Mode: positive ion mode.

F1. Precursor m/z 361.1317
>30%: 168.021 [C8H7ClNO+]; 361.132 [C19H22ClN2O3+ (precursor)]; 182.037 [C9H9ClNO+]; 333.100
10-30%: 195.069 [C10H12ClN2+]; 206.082 [C11H12NO3+]; 162.092 [C10H12NO+]
<10%: 315.090 [C17H16ClN2O2+ loss of C2H6O]; 134.060 [C8H8NO+]; 334.104; 178.050 [C9H8NO3+]; 192.066 [C10H10NO3+]; 148.076; 183.040
Ion C19H22ClN2O3+, likely [M+H]+ of C19H21ClN2O3; structure open. Likely class: Benzene and substituted derivatives. Confidence 0.93. tR 24.4 min.
Candidates for C19H21ClN2O3 [M+H]+, with the chance of each: 0.16 CCOC(=O)c1ccc(N(C)C(=O)c2ccc(N(C)C)c(Cl)c2)cc1 (in silico); 0.84 none of these

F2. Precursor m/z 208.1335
>30%: 208.134 [C12H18NO2+ (precursor)]
10-30%: 180.102 [C10H14NO2+ loss of C2H4]; 179.094 [C10H13NO2+•]
<10%: 108.081; 152.071; 193.110 [C11H15NO2+•]; 136.113 [C9H14N+ loss of C3H4O2]; 107.073 [C7H9N+•]; 166.986; 135.105; 166.086 [C9H12NO2+ loss of C3H6]; 151.063; 178.087 [C10H12NO2+ loss of C2H6]; 181.106
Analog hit: m-Cumenyl methylcarbamate | CNC(=O)Oc1cccc(C(C)C)c1 | [M+H]+ | delta +14.0157 | +CH2. Ion C12H18NO2+, neutral C12H17NO2. The link is tentative. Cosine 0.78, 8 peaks. tR 24.5 min.

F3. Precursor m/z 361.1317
>30%: 168.021 [C8H7ClNO+]; 361.132 [C19H22ClN2O3+ (precursor)]; 182.037 [C9H9ClNO+]; 333.101 [C17H18ClN2O3+ loss of C2H4]
10-30%: 195.069 [C10H12ClN2+]; 206.082 [C11H12NO3+]; 162.092 [C10H12NO+]
<10%: 315.090; 134.060 [C8H8NO+]; 192.066 [C10H10NO3+]; 334.104; 178.050 [C9H8NO3+]; 169.025; 183.040
Ion C19H22ClN2O3+, likely [M+H]+ of C19H21ClN2O3; structure open. Likely class: Benzene and substituted derivatives. Confidence 0.93. tR 24.4 min.
Candidates for C19H21ClN2O3 [M+H]+, with the chance of each: 0.16 CCOC(=O)c1ccc(N(C)C(=O)c2ccc(N(C)C)c(Cl)c2)cc1 (in silico); 0.84 none of these

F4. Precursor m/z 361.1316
>30%: 168.021 [C8H7ClNO+]; 361.132 [C19H22ClN2O3+ (precursor)]; 182.037 [C9H9ClNO+]; 333.100
10-30%: 206.081 [C11H12NO3+]; 195.069 [C10H12ClN2+]
<10%: 162.091 [C10H12NO+]; 315.089; 334.104; 169.025; 134.060 [C8H8NO+]; 178.051 [C9H8NO3+]; 192.066 [C10H10NO3+]; 183.040
Ion C19H22ClN2O3+, likely [M+H]+ of C19H21ClN2O3; structure open. Likely class: Benzene and substituted derivatives. Confidence 0.93. tR 24.5 min.
Candidates for C19H21ClN2O3 [M+H]+, with the chance of each: 0.16 CCOC(=O)c1ccc(N(C)C(=O)c2ccc(N(C)C)c(Cl)c2)cc1 (in silico); 0.84 none of these

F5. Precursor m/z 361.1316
>30%: 168.021 [C8H7ClNO+]; 361.132 [C19H22ClN2O3+ (precursor)]; 182.037 [C9H9ClNO+]; 333.101 [C17H18ClN2O3+ loss of C2H4]
10-30%: 195.069 [C10H12ClN2+]; 206.082 [C11H12NO3+]
<10%: 315.089; 162.091 [C10H12NO+]; 178.050 [C9H8NO3+]; 192.066 [C10H10NO3+]; 334.104; 183.040; 134.061; 169.025
Ion C19H22ClN2O3+, likely [M+H]+ of C19H21ClN2O3; structure open. Likely class: Benzene and substituted derivatives. Confidence 0.93. tR 24.5 min.
Candidates for C19H21ClN2O3 [M+H]+, with the chance of each: 0.16 CCOC(=O)c1ccc(N(C)C(=O)c2ccc(N(C)C)c(Cl)c2)cc1 (in silico); 0.84 none of these

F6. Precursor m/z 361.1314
>30%: 168.021 [C8H7ClNO+]; 361.132 [C19H22ClN2O3+ (precursor)]; 182.037 [C9H9ClNO+]; 333.100
10-30%: 206.082 [C11H12NO3+]; 195.069 [C10H12ClN2+]
<10%: 162.091 [C10H12NO+]; 315.090 [C17H16ClN2O2+ loss of C2H6O]; 192.066 [C10H10NO3+]; 134.060 [C8H8NO+]; 334.105; 178.050; 148.076; 169.026
Ion C19H22ClN2O3+, likely [M+H]+ of C19H21ClN2O3; structure open. Likely class: Benzene and substituted derivatives. Confidence 0.93. tR 24.5 min.
Candidates for C19H21ClN2O3 [M+H]+, with the chance of each: 0.16 CCOC(=O)c1ccc(N(C)C(=O)c2ccc(N(C)C)c(Cl)c2)cc1 (in silico); 0.84 none of these

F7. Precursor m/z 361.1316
>30%: 361.132 [C19H22ClN2O3+ (precursor)]; 168.021 [C8H7ClNO+]; 182.037 [C9H9ClNO+]; 333.101
10-30%: 195.069 [C10H12ClN2+]; 206.082 [C11H12NO3+]
<10%: 162.092 [C10H12NO+]; 315.090; 334.103; 178.050 [C9H8NO3+]; 134.060 [C8H8NO+]; 169.025; 183.041; 192.065
Ion C19H22ClN2O3+, likely [M+H]+ of C19H21ClN2O3; structure open. Likely class: Benzene and substituted derivatives. Confidence 0.93. tR 24.3 min.
Candidates for C19H21ClN2O3 [M+H]+, with the chance of each: 0.16 CCOC(=O)c1ccc(N(C)C(=O)c2ccc(N(C)C)c(Cl)c2)cc1 (in silico); 0.84 none of these

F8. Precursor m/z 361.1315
>30%: 361.132 [C19H22ClN2O3+ (precursor)]; 168.021 [C8H7ClNO+]; 182.037 [C9H9ClNO+]; 333.100
10-30%: 195.069 [C10H12ClN2+]; 206.082 [C11H12NO3+]
<10%: 162.092 [C10H12NO+]; 315.090 [C17H16ClN2O2+ loss of C2H6O]; 192.065; 134.060 [C8H8NO+]; 178.050 [C9H8NO3+]; 334.105; 169.024; 183.040
Ion C19H22ClN2O3+, likely [M+H]+ of C19H21ClN2O3; structure open. Likely class: Benzene and substituted derivatives. Confidence 0.93. tR 24.5 min.
Candidates for C19H21ClN2O3 [M+H]+, with the chance of each: 0.16 CCOC(=O)c1ccc(N(C)C(=O)c2ccc(N(C)C)c(Cl)c2)cc1 (in silico); 0.84 none of these

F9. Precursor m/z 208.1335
>30%: 208.134 [C12H18NO2+ (precursor)]
10-30%: 180.102 [C10H14NO2+ loss of C2H4]; 179.094 [C10H13NO2+•]
<10%: 108.081; 152.071; 193.110 [C11H15NO2+•]; 136.112 [C9H14N+ loss of C3H4O2]; 107.073 [C7H9N+•]; 151.063 [C8H9NO2+•]; 135.104; 178.086 [C10H12NO2+ loss of C2H6]; 134.060 [C8H8NO+ loss of C4H10O]; 181.105; 166.986
Level 3: related to the [M+H]+ ion of m-Cumenyl methylcarbamate, CNC(=O)Oc1cccc(C(C)C)c1, with +CH2 (+14.0157 Da). Formula C12H17NO2, [M+H]+. Probably one more CH2 (methylated form or homolog); the site is not known. The scaffold is a hypothesis. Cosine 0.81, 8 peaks. tR 24.5 min.

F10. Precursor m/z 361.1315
>30%: 168.021 [C8H7ClNO+]; 361.132 [C19H22ClN2O3+ (precursor)]; 182.037 [C9H9ClNO+]; 333.100
10-30%: 195.069 [C10H12ClN2+]; 206.081 [C11H12NO3+]
<10%: 162.092 [C10H12NO+]; 315.090; 334.103; 192.066 [C10H10NO3+]; 178.051 [C9H8NO3+]; 134.060 [C8H8NO+]; 169.024; 183.041
Ion C19H22ClN2O3+, likely [M+H]+ of C19H21ClN2O3; structure open. Likely class: Benzene and substituted derivatives. Confidence 0.93. tR 24.5 min.
Candidates for C19H21ClN2O3 [M+H]+, with the chance of each: 0.16 CCOC(=O)c1ccc(N(C)C(=O)c2ccc(N(C)C)c(Cl)c2)cc1 (in silico); 0.84 none of these

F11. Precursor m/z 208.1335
>30%: 208.134 [C12H18NO2+ (precursor)]
10-30%: 180.102 [C10H14NO2+ loss of C2H4]; 179.094 [C10H13NO2+•]
<10%: 108.081; 152.071; 136.112 [C9H14N+ loss of C3H4O2]; 193.110 [C11H15NO2+•]; 107.074 [C7H9N+•]; 135.105; 151.063; 166.986; 134.060 [C8H8NO+ loss of C4H10O]; 166.087 [C9H12NO2+ loss of C3H6]; 178.087 [C10H12NO2+ loss of C2H6]
Level 3: related to the [M+H]+ ion of m-Cumenyl methylcarbamate, CNC(=O)Oc1cccc(C(C)C)c1, with +CH2 (+14.0157 Da). So [M+H]+ of C12H17NO2. Reads as one more CH2 (methylated form or homolog). The link is tentative. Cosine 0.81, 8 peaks. tR 24.5 min.

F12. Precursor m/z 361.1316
>30%: 168.021 [C8H7ClNO+]; 361.132 [C19H22ClN2O3+ (precursor)]; 182.037 [C9H9ClNO+]; 333.101 [C17H18ClN2O3+ loss of C2H4]
10-30%: 195.069 [C10H12ClN2+]; 206.082 [C11H12NO3+]; 162.092 [C10H12NO+]
<10%: 315.089; 334.105; 178.050 [C9H8NO3+]; 134.060 [C8H8NO+]; 192.066; 169.025; 148.076
Ion C19H22ClN2O3+, likely [M+H]+ of C19H21ClN2O3; structure open. Likely class: Benzene and substituted derivatives. Confidence 0.93. tR 24.4 min.
Candidates for C19H21ClN2O3 [M+H]+, with the chance of each: 0.16 CCOC(=O)c1ccc(N(C)C(=O)c2ccc(N(C)C)c(Cl)c2)cc1 (in silico); 0.84 none of these

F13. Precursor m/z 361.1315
>30%: 168.021 [C8H7ClNO+]; 361.132 [C19H22ClN2O3+ (precursor)]; 182.037 [C9H9ClNO+]; 333.100
10-30%: 195.069 [C10H12ClN2+]; 206.082 [C11H12NO3+]
<10%: 162.092 [C10H12NO+]; 315.089; 334.103; 192.066 [C10H10NO3+]; 134.060 [C8H8NO+]; 178.050 [C9H8NO3+]; 183.040; 169.025
Ion C19H22ClN2O3+, likely [M+H]+ of C19H21ClN2O3; structure open. Likely class: Benzene and substituted derivatives. Confidence 0.93. tR 24.3 min.
Candidates for C19H21ClN2O3 [M+H]+, with the chance of each: 0.16 CCOC(=O)c1ccc(N(C)C(=O)c2ccc(N(C)C)c(Cl)c2)cc1 (in silico); 0.84 none of these

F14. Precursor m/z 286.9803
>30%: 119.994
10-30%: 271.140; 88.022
Unknown. tR 24.4 min.

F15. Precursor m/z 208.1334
>30%: 208.134 [C12H18NO2+ (precursor)]
10-30%: 180.102 [C10H14NO2+ loss of C2H4]; 179.094 [C10H13NO2+•]
<10%: 108.081; 152.071; 136.113 [C9H14N+ loss of C3H4O2]; 193.110 [C11H15NO2+•]; 107.073 [C7H9N+•]; 135.105; 151.064; 134.060 [C8H8NO+ loss of C4H10O]; 178.086; 181.106; 166.986
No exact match. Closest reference: m-Cumenyl methylcarbamate, CNC(=O)Oc1cccc(C(C)C)c1 ([M+H]+ 194.1176), shifted by +14.0157 (+CH2). Ion C12H18NO2+, neutral C12H17NO2. Reads as one more CH2 (methylated form or homolog). The scaffold is a hypothesis. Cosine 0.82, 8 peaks. tR 24.5 min.

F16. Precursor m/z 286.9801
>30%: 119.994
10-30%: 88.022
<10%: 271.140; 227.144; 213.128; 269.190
No confident match or formula. tR 24.5 min.

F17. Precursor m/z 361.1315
>30%: 168.021 [C8H7ClNO+]; 361.132 [C19H22ClN2O3+ (precursor)]; 182.037 [C9H9ClNO+]; 333.101 [C17H18ClN2O3+ loss of C2H4]
10-30%: 195.069 [C10H12ClN2+]
<10%: 206.081 [C11H12NO3+]; 162.092 [C10H12NO+]; 315.090 [C17H16ClN2O2+ loss of C2H6O]; 334.104; 134.060 [C8H8NO+]; 169.025; 178.050; 183.041; 192.065
Ion C19H22ClN2O3+, likely [M+H]+ of C19H21ClN2O3; structure open. Likely class: Benzene and substituted derivatives. Confidence 0.93. tR 24.5 min.
Candidates for C19H21ClN2O3 [M+H]+, with the chance of each: 0.16 CCOC(=O)c1ccc(N(C)C(=O)c2ccc(N(C)C)c(Cl)c2)cc1 (in silico); 0.84 none of these

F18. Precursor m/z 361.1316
>30%: 168.021 [C8H7ClNO+]; 361.132 [C19H22ClN2O3+ (precursor)]; 182.037 [C9H9ClNO+]; 333.101 [C17H18ClN2O3+ loss of C2H4]
10-30%: 195.069 [C10H12ClN2+]; 206.082 [C11H12NO3+]
<10%: 162.092 [C10H12NO+]; 315.090 [C17H16ClN2O2+ loss of C2H6O]; 178.050 [C9H8NO3+]; 134.061 [C8H8NO+]; 192.066 [C10H10NO3+]; 334.103; 148.076
Ion C19H22ClN2O3+, likely [M+H]+ of C19H21ClN2O3; structure open. Likely class: Benzene and substituted derivatives. Confidence 0.93. tR 24.3 min.
Candidates for C19H21ClN2O3 [M+H]+, with the chance of each: 0.16 CCOC(=O)c1ccc(N(C)C(=O)c2ccc(N(C)C)c(Cl)c2)cc1 (in silico); 0.84 none of these

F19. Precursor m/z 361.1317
>30%: 168.021 [C8H7ClNO+]; 361.132 [C19H22ClN2O3+ (precursor)]; 182.037 [C9H9ClNO+]; 333.100
10-30%: 206.082 [C11H12NO3+]; 195.069 [C10H12ClN2+]; 162.092 [C10H12NO+]
<10%: 315.089; 334.104; 178.051 [C9H8NO3+]; 134.060 [C8H8NO+]; 192.066 [C10H10NO3+]; 183.041; 169.025
Ion C19H22ClN2O3+, likely [M+H]+ of C19H21ClN2O3; structure open. Likely class: Benzene and substituted derivatives. Confidence 0.93. tR 24.3 min.
Candidates for C19H21ClN2O3 [M+H]+, with the chance of each: 0.16 CCOC(=O)c1ccc(N(C)C(=O)c2ccc(N(C)C)c(Cl)c2)cc1 (in silico); 0.84 none of these

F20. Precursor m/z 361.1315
>30%: 168.021 [C8H7ClNO+]; 361.132 [C19H22ClN2O3+ (precursor)]; 182.037 [C9H9ClNO+]; 333.100
10-30%: 195.069 [C10H12ClN2+]; 206.082 [C11H12NO3+]
<10%: 162.091 [C10H12NO+]; 315.090; 134.061 [C8H8NO+]; 178.050 [C9H8NO3+]; 334.105; 192.066 [C10H10NO3+]; 148.076 [C9H10NO+]; 169.025
Ion C19H22ClN2O3+, likely [M+H]+ of C19H21ClN2O3; structure open. Likely class: Benzene and substituted derivatives. Confidence 0.93. tR 24.5 min.
Candidates for C19H21ClN2O3 [M+H]+, with the chance of each: 0.16 CCOC(=O)c1ccc(N(C)C(=O)c2ccc(N(C)C)c(Cl)c2)cc1 (in silico); 0.84 none of these

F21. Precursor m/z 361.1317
>30%: 168.021 [C8H7ClNO+]; 361.132 [C19H22ClN2O3+ (precursor)]; 182.037 [C9H9ClNO+]; 333.100
10-30%: 206.082 [C11H12NO3+]; 195.069 [C10H12ClN2+]; 162.091 [C10H12NO+]
<10%: 315.090 [C17H16ClN2O2+ loss of C2H6O]; 178.050; 192.066 [C10H10NO3+]; 334.104; 134.061 [C8H8NO+]; 169.024; 183.041
Ion C19H22ClN2O3+, likely [M+H]+ of C19H21ClN2O3; structure open. Likely class: Benzene and substituted derivatives. Confidence 0.93. tR 24.4 min.
Candidates for C19H21ClN2O3 [M+H]+, with the chance of each: 0.16 CCOC(=O)c1ccc(N(C)C(=O)c2ccc(N(C)C)c(Cl)c2)cc1 (in silico); 0.84 none of these

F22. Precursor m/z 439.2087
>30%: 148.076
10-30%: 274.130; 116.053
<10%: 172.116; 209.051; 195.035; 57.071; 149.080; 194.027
Unassigned. tR 24.4 min.

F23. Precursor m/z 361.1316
>30%: 168.021 [C8H7ClNO+]; 361.132 [C19H22ClN2O3+ (precursor)]; 182.037 [C9H9ClNO+]; 333.101 [C17H18ClN2O3+ loss of C2H4]
10-30%: 206.082 [C11H12NO3+]; 195.069 [C10H12ClN2+]
<10%: 162.092 [C10H12NO+]; 315.090 [C17H16ClN2O2+ loss of C2H6O]; 134.060 [C8H8NO+]; 178.050 [C9H8NO3+]; 334.104; 192.066 [C10H10NO3+]; 301.075
Ion C19H22ClN2O3+, likely [M+H]+ of C19H21ClN2O3; structure open. Likely class: Benzene and substituted derivatives. Confidence 0.93. tR 24.4 min.
Candidates for C19H21ClN2O3 [M+H]+, with the chance of each: 0.16 CCOC(=O)c1ccc(N(C)C(=O)c2ccc(N(C)C)c(Cl)c2)cc1 (in silico); 0.84 none of these

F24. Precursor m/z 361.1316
>30%: 168.021 [C8H7ClNO+]; 361.132 [C19H22ClN2O3+ (precursor)]; 182.037 [C9H9ClNO+]; 333.101 [C17H18ClN2O3+ loss of C2H4]
10-30%: 195.069 [C10H12ClN2+]; 206.082 [C11H12NO3+]
<10%: 162.092 [C10H12NO+]; 315.090 [C17H16ClN2O2+ loss of C2H6O]; 334.103; 178.050 [C9H8NO3+]; 134.060 [C8H8NO+]; 169.025; 192.065; 183.040
Ion C19H22ClN2O3+, likely [M+H]+ of C19H21ClN2O3; structure open. Likely class: Benzene and substituted derivatives. Confidence 0.93. tR 24.4 min.
Candidates for C19H21ClN2O3 [M+H]+, with the chance of each: 0.16 CCOC(=O)c1ccc(N(C)C(=O)c2ccc(N(C)C)c(Cl)c2)cc1 (in silico); 0.84 none of these

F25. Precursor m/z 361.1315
>30%: 168.021 [C8H7ClNO+]; 361.132 [C19H22ClN2O3+ (precursor)]; 182.037 [C9H9ClNO+]; 333.101 [C17H18ClN2O3+ loss of C2H4]
10-30%: 195.069 [C10H12ClN2+]; 206.082 [C11H12NO3+]
<10%: 162.092 [C10H12NO+]; 315.090 [C17H16ClN2O2+ loss of C2H6O]; 178.050 [C9H8NO3+]; 334.104; 192.066 [C10H10NO3+]; 169.025; 134.060 [C8H8NO+]; 183.041
Ion C19H22ClN2O3+, likely [M+H]+ of C19H21ClN2O3; structure open. Likely class: Benzene and substituted derivatives. Confidence 0.93. tR 24.3 min.
Candidates for C19H21ClN2O3 [M+H]+, with the chance of each: 0.16 CCOC(=O)c1ccc(N(C)C(=O)c2ccc(N(C)C)c(Cl)c2)cc1 (in silico); 0.84 none of these

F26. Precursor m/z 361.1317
>30%: 168.021 [C8H7ClNO+]; 361.132 [C19H22ClN2O3+ (precursor)]; 182.037 [C9H9ClNO+]; 333.101 [C17H18ClN2O3+ loss of C2H4]
10-30%: 206.082 [C11H12NO3+]; 195.069 [C10H12ClN2+]; 162.092 [C10H12NO+]
<10%: 315.090; 334.104; 192.065; 134.061 [C8H8NO+]; 178.050 [C9H8NO3+]; 148.076; 183.041
Ion C19H22ClN2O3+, likely [M+H]+ of C19H21ClN2O3; structure open. Likely class: Benzene and substituted derivatives. Confidence 0.93. tR 24.4 min.
Candidates for C19H21ClN2O3 [M+H]+, with the chance of each: 0.16 CCOC(=O)c1ccc(N(C)C(=O)c2ccc(N(C)C)c(Cl)c2)cc1 (in silico); 0.84 none of these

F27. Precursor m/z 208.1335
>30%: 208.134 [C12H18NO2+ (precursor)]
10-30%: 180.102 [C10H14NO2+ loss of C2H4]; 179.094 [C10H13NO2+•]
<10%: 108.081; 152.071; 136.112 [C9H14N+ loss of C3H4O2]; 107.074 [C7H9N+•]; 193.110 [C11H15NO2+•]; 135.105 [C9H13N+•]; 151.063; 166.086 [C9H12NO2+ loss of C3H6]; 178.087 [C10H12NO2+ loss of C2H6]; 134.060 [C8H8NO+ loss of C4H10O]; 166.987
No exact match. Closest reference: m-Cumenyl methylcarbamate, CNC(=O)Oc1cccc(C(C)C)c1 ([M+H]+ 194.1176), shifted by +14.0157 (+CH2). Ion C12H18NO2+, neutral C12H17NO2. Treat the relationship as a lead only. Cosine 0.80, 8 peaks. tR 24.5 min.

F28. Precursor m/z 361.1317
>30%: 168.021 [C8H7ClNO+]; 361.132 [C19H22ClN2O3+ (precursor)]; 182.037 [C9H9ClNO+]; 333.101
10-30%: 195.069 [C10H12ClN2+]; 206.082 [C11H12NO3+]
<10%: 162.092 [C10H12NO+]; 315.090 [C17H16ClN2O2+ loss of C2H6O]; 334.105; 134.061 [C8H8NO+]; 183.041; 192.066 [C10H10NO3+]; 178.050 [C9H8NO3+]; 169.025
Ion C19H22ClN2O3+, likely [M+H]+ of C19H21ClN2O3; structure open. Likely class: Benzene and substituted derivatives. Confidence 0.93. tR 24.3 min.
Candidates for C19H21ClN2O3 [M+H]+, with the chance of each: 0.16 CCOC(=O)c1ccc(N(C)C(=O)c2ccc(N(C)C)c(Cl)c2)cc1 (in silico); 0.84 none of these

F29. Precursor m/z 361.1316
>30%: 361.132 [C19H22ClN2O3+ (precursor)]; 168.021 [C8H7ClNO+]; 182.037 [C9H9ClNO+]; 333.101 [C17H18ClN2O3+ loss of C2H4]
10-30%: 206.082 [C11H12NO3+]; 195.069 [C10H12ClN2+]
<10%: 162.092 [C10H12NO+]; 315.089; 334.104; 134.061 [C8H8NO+]; 178.050 [C9H8NO3+]; 192.065; 181.053 [C9H10ClN2+]; 183.041
Ion C19H22ClN2O3+, likely [M+H]+ of C19H21ClN2O3; structure open. Likely class: Benzene and substituted derivatives. Confidence 0.93. tR 24.4 min.
Candidates for C19H21ClN2O3 [M+H]+, with the chance of each: 0.16 CCOC(=O)c1ccc(N(C)C(=O)c2ccc(N(C)C)c(Cl)c2)cc1 (in silico); 0.84 none of these

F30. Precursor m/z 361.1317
>30%: 168.021 [C8H7ClNO+]; 361.132 [C19H22ClN2O3+ (precursor)]; 182.037 [C9H9ClNO+]; 333.101
10-30%: 206.082 [C11H12NO3+]; 162.092 [C10H12NO+]; 195.069 [C10H12ClN2+]
<10%: 315.090; 134.060 [C8H8NO+]; 178.050 [C9H8NO3+]; 192.065; 334.103; 183.041; 148.076
Ion C19H22ClN2O3+, likely [M+H]+ of C19H21ClN2O3; structure open. Likely class: Benzene and substituted derivatives. Confidence 0.93. tR 24.4 min.
Candidates for C19H21ClN2O3 [M+H]+, with the chance of each: 0.16 CCOC(=O)c1ccc(N(C)C(=O)c2ccc(N(C)C)c(Cl)c2)cc1 (in silico); 0.84 none of these

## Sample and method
Source given for the study: environmental samples
Run details: method: hydroxyl derivatization
Title: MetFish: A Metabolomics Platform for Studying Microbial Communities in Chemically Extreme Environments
